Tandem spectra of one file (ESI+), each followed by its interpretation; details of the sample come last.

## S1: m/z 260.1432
strong (>30%): 245.120 [C18H15N+•] 260.142 [C19H18N+ precursor]
medium (5-30%): 231.105 [C17H13N+•] 232.111 [C17H14N+ loss of C2H4] 244.112 [C18H14N+ loss of CH4] 246.124
weak (<5%): 57.070 [C4H9+] 65.006 69.070 71.086 [C5H11+] 79.021 85.101 93.037 217.089 218.097 [C16H12N+ loss of C3H6] 230.096 258.127
Ion C19H18N+, likely [M+H]+ of C19H17N; structure open. Elutes at 4.9 min.

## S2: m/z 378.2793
strong (>30%): 378.280 [C26H36NO+ precursor]
medium (5-30%): 59.061 105.070 [C8H9+] 119.086 [C9H11+] 133.101 [C10H13+] 147.117 [C11H15+] 337.255 [C24H33O+ loss of C2H3N]
weak (<5%): 55.055 [C4H7+] 57.070 [C4H9+] 69.070 [C5H9+] 71.086 [C5H11+] 73.029 80.948 81.070 [C6H9+] 83.086 [C6H11+] 85.101 [C6H13+] 87.044 91.054 [C7H7+] 95.086 [C7H11+] 97.101 [C7H13+] 109.101 [C8H13+] 121.101 [C9H13+] 123.117 [C9H15+] 131.086 [C10H11+] 134.105 137.132 [C10H17+] 145.101 [C11H13+] 159.117 [C12H15+] 161.132 [C12H17+] 173.133 [C13H17+] 175.148 [C13H19+] 187.149 [C14H19+] 201.164 [C15H21+] 332.297 338.257 360.270 [C26H34N+ loss of H2O]
Ion C26H36NO+; neutral C26H35NO, RDBE 10; structure open. Elutes at 5.4 min.

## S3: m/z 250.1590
strong (>30%): 194.097 [C14H12N+ loss of C4H8] 250.159 [C18H20N+ precursor]
medium (5-30%): 208.112 [C15H14N+ loss of C3H6] 221.120 [C16H15N+•] 222.128 [C16H16N+ loss of C2H4] 234.128 [C17H16N+ loss of CH4] 235.135 [C17H17N+•] 236.143 [C17H18N+ loss of CH2]
weak (<5%): 80.948 81.070 180.081 [C13H10N+ loss of C5H10] 195.100 207.105 209.116 220.112
Ion C18H20N+, likely [M+H]+ of C18H19N; structure open. Elutes at 4.9 min.

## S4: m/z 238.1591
strong (>30%): 196.112 [C14H14N+ loss of C3H6] 238.159 [C17H20N+ precursor]
medium (5-30%): 182.097 [C13H12N+ loss of C4H8] 195.104 [C14H13N+•] 209.120 [C15H15N+•] 210.128 [C15H16N+ loss of C2H4] 222.128 [C16H16N+ loss of CH4] 223.135 [C16H17N+•]
weak (<5%): 57.070 133.104 167.073 168.081 [C12H10N+ loss of C5H10] 180.081 181.089 [C13H11N+•] 194.096 [C14H12N+ loss of C3H8] 197.115 208.112 [C15H14N+ loss of C2H6] 211.132 224.140
Ion formula C17H20N+; adduct and structure open. Class: Indoles and derivatives. Elutes at 5.0 min.

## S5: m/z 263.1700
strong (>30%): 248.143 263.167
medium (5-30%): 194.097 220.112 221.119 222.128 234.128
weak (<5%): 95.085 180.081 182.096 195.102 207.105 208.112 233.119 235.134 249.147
No confident match or formula. Elutes at 5.1 min.

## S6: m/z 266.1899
strong (>30%): 250.159 [C18H20N+ loss of CH4] 266.189 [C19H24N+ precursor]
medium (5-30%): 80.948 182.096 [C13H12N+ loss of C6H12] 196.113 [C14H14N+ loss of C5H10] 208.112 [C15H14N+ loss of C4H10] 209.117 210.128 [C15H16N+ loss of C4H8] 222.128 [C16H16N+ loss of C3H8] 223.132 224.144 [C16H18N+ loss of C3H6] 236.143 [C17H18N+ loss of C2H6] 237.148 251.163
weak (<5%): 57.070 82.945 87.044 120.081 134.096 [C9H12N+] 148.112 [C10H14N+] 162.128 183.100 195.104 238.160 [C17H20N+ loss of C2H4]
Ion C19H24N+, likely [M+H]+ of C19H23N; structure open. Elutes at 5.2 min.

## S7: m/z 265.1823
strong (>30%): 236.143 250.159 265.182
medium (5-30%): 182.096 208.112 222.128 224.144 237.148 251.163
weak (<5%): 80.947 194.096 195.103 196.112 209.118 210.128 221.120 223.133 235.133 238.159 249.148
No confident match or formula. Elutes at 5.2 min.

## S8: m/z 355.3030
strong (>30%): 355.305 [C22H43OS+ precursor]
medium (5-30%): 55.055 [C4H7+] 57.070 [C4H9+] 67.055 [C5H7+] 69.070 [C5H9+] 71.086 [C5H11+] 77.006 [C2H5OS+] 81.070 [C6H9+] 83.086 [C6H11+] 85.101 [C6H13+] 95.086 [C7H11+] 97.101 [C7H13+] 109.101 [C8H13+] 111.117 [C8H15+] 123.117 [C9H15+] 125.133 [C9H17+] 137.133 [C10H17+] 151.148 [C11H19+] 308.900
weak (<5%): 62.990 [CH3OS+] 80.948 87.026 [C4H7S+] 91.021 [C3H7OS+] 98.105 101.042 [C5H9S+] 103.075 105.037 [C4H9OS+] 110.105 119.053 [C5H11OS+] 133.068 [C6H13OS+] 135.117 [C10H15+] 165.164 [C12H21+] 175.116 [C9H19OS+] 179.181 [C13H23+] 309.902 315.273 [C19H39OS+ loss of C3H4]
Best formula C22H42OS as [M+H]+; not identified further. Elutes at 5.8 min.

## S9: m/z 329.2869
strong (>30%): 69.070 [C5H9+] 83.086 [C6H11+] 97.101 [C7H13+] 329.287 [C20H41OS+ precursor]
medium (5-30%): 55.055 [C4H7+] 57.070 [C4H9+] 71.086 [C5H11+] 77.006 [C2H5OS+] 85.101 [C6H13+] 93.037 [C3H9OS+] 95.086 [C7H11+] 111.117 [C8H15+]
weak (<5%): 62.990 [CH3OS+] 67.055 [C5H7+] 73.011 79.022 [C2H7OS+] 81.070 [C6H9+] 84.089 87.027 [C4H7S+] 91.021 [C3H7OS+] 101.042 [C5H9S+] 105.037 [C4H9OS+] 107.053 109.101 [C8H13+] 115.058 119.053 [C5H11OS+] 123.117 125.133 [C9H17+] 133.068 [C6H13OS+] 147.084 161.100 272.144 286.158 300.174 311.274 314.191
C20H41OS+ fits the precursor and fragments; [M+H]+ of C20H40OS. Structure not assigned. Elutes at 5.8 min.

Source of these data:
Source given for the study: environmental samples
Instrument: Q Exactive
Preparation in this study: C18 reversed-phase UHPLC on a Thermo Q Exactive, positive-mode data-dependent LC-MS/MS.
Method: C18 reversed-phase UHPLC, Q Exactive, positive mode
Dataset: EMP 500 Metabolomics
Keywords: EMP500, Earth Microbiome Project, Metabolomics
